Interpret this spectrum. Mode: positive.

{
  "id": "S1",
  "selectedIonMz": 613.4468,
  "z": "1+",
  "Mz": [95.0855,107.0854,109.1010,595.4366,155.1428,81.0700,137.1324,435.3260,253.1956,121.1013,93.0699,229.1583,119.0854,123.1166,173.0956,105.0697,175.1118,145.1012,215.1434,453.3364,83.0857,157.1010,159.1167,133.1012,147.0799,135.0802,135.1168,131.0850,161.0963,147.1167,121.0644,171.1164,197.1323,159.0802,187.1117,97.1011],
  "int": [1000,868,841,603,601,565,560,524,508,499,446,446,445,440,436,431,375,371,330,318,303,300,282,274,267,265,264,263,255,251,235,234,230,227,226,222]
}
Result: The ion is best explained as C38H61O6+. It comes off at 6.7 min.
Peaks: m/z 595.4366 C38H59O5+ (H2O lost); m/z 453.3364 C30H45O3+; m/z 435.3260 C30H43O2+; m/z 253.1956 C19H25+; m/z 229.1583 C16H21O+; m/z 215.1434 C15H19O+; m/z 197.1323 C15H17+; m/z 187.1117 C13H15O+; m/z 175.1118 C12H15O+; m/z 173.0956 C12H13O+; m/z 171.1164 C13H15+; m/z 161.0963 C11H13O+; m/z 159.1167 C12H15+; m/z 159.0802 C11H11O+; m/z 157.1010 C12H13+; m/z 155.1428 C10H19O+; m/z 147.1167 C11H15+; m/z 147.0799 C10H11O+; m/z 137.1324 C10H17+; m/z 135.1168 C10H15+; m/z 131.0850 C10H11+; m/z 123.1166 C9H15+; m/z 121.0644 C8H9O+; m/z 119.0854 C9H11+; m/z 109.1010 C8H13+; m/z 107.0854 C8H11+; m/z 105.0697 C8H9+; m/z 97.1011 C7H13+; m/z 95.0855 C7H11+; m/z 93.0699 C7H9+; m/z 83.0857 C6H11+; m/z 81.0700 C6H9+

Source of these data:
Organism listed for the study: Homo sapiens
Acquired on: Q Exactive
Preparation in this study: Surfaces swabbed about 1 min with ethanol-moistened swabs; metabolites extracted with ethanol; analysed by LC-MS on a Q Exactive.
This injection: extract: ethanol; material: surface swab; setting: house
Study: Homechem LCMS data
Tags: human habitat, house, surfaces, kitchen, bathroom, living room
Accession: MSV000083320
